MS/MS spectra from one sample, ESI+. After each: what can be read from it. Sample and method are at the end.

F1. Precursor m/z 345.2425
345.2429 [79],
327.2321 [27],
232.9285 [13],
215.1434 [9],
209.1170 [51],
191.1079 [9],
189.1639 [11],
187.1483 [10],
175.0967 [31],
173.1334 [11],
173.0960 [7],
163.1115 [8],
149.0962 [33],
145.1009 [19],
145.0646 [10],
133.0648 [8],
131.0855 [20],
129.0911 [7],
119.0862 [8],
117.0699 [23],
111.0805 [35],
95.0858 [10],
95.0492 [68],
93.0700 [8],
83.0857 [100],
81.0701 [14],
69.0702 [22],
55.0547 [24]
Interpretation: Ion formula C22H33O3+; adduct and structure open. (p = 0.99). Observed at 260 s.
Peak formulas, by exact mass: 345.2429 C22H33O3+ (precursor); 327.2321 C22H31O2+ (loss of H2O); 215.1434 C15H19O+ (loss of C7H14O2); 209.1170 C12H17O3+ (loss of C10H16); 191.1079 C12H15O2+ (loss of C10H18O); 189.1639 C14H21+ (loss of C8H12O3); 187.1483 C14H19+ (loss of C8H14O3); 173.1334 C13H17+ (loss of C9H16O3); 173.0960 C12H13O+ (loss of C10H20O2); 163.1115 C11H15O+ (loss of C11H18O2); 149.0962 C10H13O+ (loss of C12H20O2); 145.1009 C11H13+; 145.0646 C10H9O+; 133.0648 C9H9O+; 131.0855 C10H11+; 129.0911 C7H13O2+; 119.0862 C9H11+; 117.0699 C9H9+; 111.0805 C7H11O+; 95.0858 C7H11+; 95.0492 C6H7O+; 93.0700 C7H9+; 83.0857 C6H11+; 81.0701 C6H9+; 69.0702 C5H9+; 55.0547 C4H7+

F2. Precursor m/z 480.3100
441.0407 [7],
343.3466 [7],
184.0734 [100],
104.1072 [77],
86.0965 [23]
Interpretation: lysophosphatidylcholine; LPC 15:1; C23H46NO7P; [M+H]+. The chain is known only by its carbons and double bonds. Observed at 333 s.
Peak formulas, by exact mass: 184.0734 C5H15NO4P+; 104.1072 C5H14NO+; 86.0965 C5H12N+

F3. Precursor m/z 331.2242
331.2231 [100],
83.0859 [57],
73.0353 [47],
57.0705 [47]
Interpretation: Ion formula C19H32NaO3+; adduct and structure open. This ion alone may not settle the call. (p = 0.91). Observed at 383 s.
Peak formulas, by exact mass: 331.2231 C19H32NaO3+ (precursor); 83.0859 C6H11+; 57.0705 C4H9+

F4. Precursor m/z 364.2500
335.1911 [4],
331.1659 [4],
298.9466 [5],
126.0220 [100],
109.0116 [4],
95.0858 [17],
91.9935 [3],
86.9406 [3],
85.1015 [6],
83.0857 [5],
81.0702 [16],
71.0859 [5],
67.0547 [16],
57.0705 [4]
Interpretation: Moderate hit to Tau-C16:0, CCCCCCCCCCCCCCCC(=O)NCCS(=O)(=O)O; C18H37NO4S as [M+H]+. The formula is firmer than the structure. Chain isomers are possible. Observed at 389 s.
Peak formulas, by exact mass: 126.0220 C2H8NO3S+; 95.0858 C7H11+; 85.1015 C6H13+; 83.0857 C6H11+; 81.0702 C6H9+; 71.0859 C5H11+; 67.0547 C5H7+; 57.0705 C4H9+

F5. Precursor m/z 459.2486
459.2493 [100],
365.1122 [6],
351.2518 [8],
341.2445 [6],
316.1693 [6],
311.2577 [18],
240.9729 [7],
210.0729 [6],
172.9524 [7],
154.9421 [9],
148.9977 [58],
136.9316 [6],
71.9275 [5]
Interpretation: Ion C21H41NaO7P+, likely [M+Na]+ of C21H41O7P; structure open. Likely class: Glycerophospholipids. (p = 0.93). Observed at 404 s.
Peak formulas, by exact mass: 459.2493 C21H41NaO7P+ (precursor); 341.2445 C16H38O5P+ (loss of C5H3NaO2); 148.9977 C2H7NaO4P+
Chance of each structure for C21H41O7P [M+Na]+: CCCCCCC=CCCCCCCCC(=O)OCC(O)COP(=O)(O)OCC (in silico): 0.14; CCCCCCC=CCCCCCCCC(=O)OCC(O)COP(=O)(OC)OC (in silico): 0.04; other: 0.82

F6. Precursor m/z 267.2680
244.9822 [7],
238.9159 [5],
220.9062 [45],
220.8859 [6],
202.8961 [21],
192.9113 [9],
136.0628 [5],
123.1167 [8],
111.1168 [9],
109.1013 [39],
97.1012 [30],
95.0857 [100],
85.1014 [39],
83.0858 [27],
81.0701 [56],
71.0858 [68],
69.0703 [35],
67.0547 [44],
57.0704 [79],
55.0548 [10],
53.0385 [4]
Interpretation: Ion formula C18H35O+; adduct and structure open. (p = 1.00). Observed at 406 s.
Peak formulas, by exact mass: 123.1167 C9H15+ (loss of C9H20O); 111.1168 C8H15+ (loss of C10H20O); 109.1013 C8H13+ (loss of C10H22O); 97.1012 C7H13+ (loss of C11H22O); 95.0857 C7H11+ (loss of C11H24O); 85.1014 C6H13+ (loss of C12H22O); 83.0858 C6H11+ (loss of C12H24O); 81.0701 C6H9+ (loss of C12H26O); 71.0858 C5H11+ (loss of C13H24O); 69.0703 C5H9+ (loss of C13H26O); 67.0547 C5H7+; 57.0704 C4H9+; 55.0548 C4H7+; 53.0385 C4H5+

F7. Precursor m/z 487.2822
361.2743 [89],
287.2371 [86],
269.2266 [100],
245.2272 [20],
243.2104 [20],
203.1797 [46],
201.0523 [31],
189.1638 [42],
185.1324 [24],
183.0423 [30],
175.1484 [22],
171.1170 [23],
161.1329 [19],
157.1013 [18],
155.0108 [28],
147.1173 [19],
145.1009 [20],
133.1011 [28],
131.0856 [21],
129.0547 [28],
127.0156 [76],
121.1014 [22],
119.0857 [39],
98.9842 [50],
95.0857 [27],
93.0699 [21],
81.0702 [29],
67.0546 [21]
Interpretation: Ion C25H44O7P+, likely [M+H]+ of C25H43O7P; structure open. Likely class: Glycerophospholipids. (p = 0.98). Observed at 407 s.
Peak formulas, by exact mass: 361.2743 C23H37O3+ (loss of C2H7O4P); 287.2371 C20H31O+; 269.2266 C20H29+; 245.2272 C18H29+; 243.2104 C18H27+; 203.1797 C15H23+; 201.0523 C5H14O6P+; 189.1638 C14H21+; 185.1324 C14H17+; 183.0423 C5H12O5P+; 175.1484 C13H19+; 171.1170 C13H15+; 161.1329 C12H17+; 157.1013 C12H13+; 155.0108 C3H8O5P+; 147.1173 C11H15+; 145.1009 C11H13+; 133.1011 C10H13+; 131.0856 C10H11+; 129.0547 C6H9O3+; 127.0156 C2H8O4P+; 121.1014 C9H13+; 119.0857 C9H11+; 98.9842 H4O4P+; 95.0857 C7H11+; 93.0699 C7H9+; 81.0702 C6H9+; 67.0546 C5H7+
Chance of each structure for C25H43O7P [M+H]+: CCCCCC=CCC=CCC=CCC=CCCCC(=O)OCC(O)COP(=O)(O)OCC (in silico): 0.17; CCCCCC=CCC=CCC=CCC=CCCCC(=O)OC(CO)COP(=O)(O)OCC (in silico): 0.04; other: 0.79

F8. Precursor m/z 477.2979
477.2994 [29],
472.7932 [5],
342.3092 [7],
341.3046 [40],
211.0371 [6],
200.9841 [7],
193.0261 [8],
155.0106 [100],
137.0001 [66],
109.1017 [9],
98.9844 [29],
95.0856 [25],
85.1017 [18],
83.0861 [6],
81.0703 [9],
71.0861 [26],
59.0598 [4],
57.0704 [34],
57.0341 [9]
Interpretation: Ion formula C24H46O7P+; adduct and structure open. This ion alone may not settle the call. (p = 0.90). Observed at 429 s.
Peak formulas, by exact mass: 477.2994 C24H46O7P+ (precursor); 341.3046 C21H41O3+ (loss of C3H5O4P); 211.0371 C6H12O6P+; 193.0261 C6H10O5P+; 155.0106 C3H8O5P+; 137.0001 C3H6O4P+; 109.1017 C8H13+; 98.9844 H4O4P+; 95.0856 C7H11+; 85.1017 C6H13+; 83.0861 C6H11+; 81.0703 C6H9+; 71.0861 C5H11+; 57.0704 C4H9+; 57.0341 C3H5O+

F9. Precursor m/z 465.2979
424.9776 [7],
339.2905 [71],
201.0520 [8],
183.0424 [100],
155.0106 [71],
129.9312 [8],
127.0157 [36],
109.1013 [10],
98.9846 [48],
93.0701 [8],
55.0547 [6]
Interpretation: Ion C23H46O7P+, likely [M+H]+ of C23H45O7P; structure open. Likely class: Glycerophospholipids. (p = 0.91). Observed at 446 s.
Peak formulas, by exact mass: 339.2905 C21H39O3+ (loss of C2H7O4P); 201.0520 C5H14O6P+; 183.0424 C5H12O5P+; 155.0106 C3H8O5P+; 127.0157 C2H8O4P+; 109.1013 C8H13+; 98.9846 H4O4P+; 93.0701 C7H9+; 55.0547 C4H7+
Chance of each structure for C23H45O7P [M+H]+: CCCCCCCCC=CCCCCCCCC(=O)OCC(O)COP(=O)(O)OCC: 0.51; CCCCCCCCC=CCCCCCCCC(=O)OCC(O)COP(=O)(OC)OC: 0.10; other: 0.39

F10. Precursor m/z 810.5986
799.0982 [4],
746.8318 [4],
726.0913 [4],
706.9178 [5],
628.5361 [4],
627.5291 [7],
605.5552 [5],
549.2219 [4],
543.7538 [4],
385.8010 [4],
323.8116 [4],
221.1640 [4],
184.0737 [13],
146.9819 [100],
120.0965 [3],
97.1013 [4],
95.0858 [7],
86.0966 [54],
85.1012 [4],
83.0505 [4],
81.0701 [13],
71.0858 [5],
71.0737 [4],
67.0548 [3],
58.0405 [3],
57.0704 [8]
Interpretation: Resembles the [M+Na]+ spectrum of PC 34:0 (m/z 784.5827); the precursor differs by +C2H2. That gives C44H86NO8P ([M+Na]+). Treat the relationship as a lead only. Observed at 491 s.
Peak formulas, by exact mass: 146.9819 C2H5NaO4P+; 97.1013 C7H13+; 95.0858 C7H11+; 86.0966 C5H12N+; 85.1012 C6H13+; 81.0701 C6H9+; 71.0858 C5H11+

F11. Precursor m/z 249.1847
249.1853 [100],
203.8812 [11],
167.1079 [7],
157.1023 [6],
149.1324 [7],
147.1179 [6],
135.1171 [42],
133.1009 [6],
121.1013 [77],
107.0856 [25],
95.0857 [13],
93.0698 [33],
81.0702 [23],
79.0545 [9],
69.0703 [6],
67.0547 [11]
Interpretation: Ion formula C16H25O2+; adduct and structure open. (p = 1.00). Observed at 498 s.
Peak formulas, by exact mass: 249.1853 C16H25O2+ (precursor); 167.1079 C10H15O2+ (loss of C6H10); 149.1324 C11H17+ (loss of C5H8O2); 147.1179 C11H15+ (loss of C5H10O2); 135.1171 C10H15+ (loss of C6H10O2); 133.1009 C10H13+ (loss of C6H12O2); 121.1013 C9H13+ (loss of C7H12O2); 107.0856 C8H11+ (loss of C8H14O2); 95.0857 C7H11+ (loss of C9H14O2); 93.0698 C7H9+ (loss of C9H16O2); 81.0702 C6H9+ (loss of C10H16O2); 79.0545 C6H7+ (loss of C10H18O2); 69.0703 C5H9+ (loss of C11H16O2); 67.0547 C5H7+ (loss of C11H18O2)

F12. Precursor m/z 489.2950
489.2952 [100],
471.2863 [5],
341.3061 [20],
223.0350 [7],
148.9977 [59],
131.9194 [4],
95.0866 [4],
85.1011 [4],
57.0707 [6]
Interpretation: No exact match. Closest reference: LPA 18:0 ([M+Na]+ 461.2639), shifted by +28.0313 (+C2H4). Ion C23H47NaO7P+, neutral C23H47O7P. Likely change: C2H4 more (chain two carbons longer, or two methyls). The scaffold is a hypothesis. Observed at 501 s.
Peak formulas, by exact mass: 489.2952 C23H47NaO7P+ (precursor); 471.2863 C23H45NaO6P+ (loss of H2O); 341.3061 C21H41O3+ (loss of C2H6NaO4P); 223.0350 C5H13NaO6P+; 148.9977 C2H7NaO4P+; 95.0866 C7H11+; 85.1011 C6H13+; 57.0707 C4H9+

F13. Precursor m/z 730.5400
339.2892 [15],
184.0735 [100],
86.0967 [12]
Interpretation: Fragments are those of a phosphatidylcholine. Mass fits PC 32:2, C40H76NO8P, as [M+H]+. Observed at 530 s.
Peak formulas, by exact mass: 339.2892 C21H39O3+; 184.0735 C5H15NO4P+; 86.0967 C5H12N+

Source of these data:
Source: Mus musculus
Mass spectrometer: Q Exactive
Preparation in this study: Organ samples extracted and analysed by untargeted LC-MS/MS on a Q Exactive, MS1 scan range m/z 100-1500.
Sample: sex: female
Title: ABX 3D Mouse Plates 22-28
Keywords: 3DMouse
MassIVE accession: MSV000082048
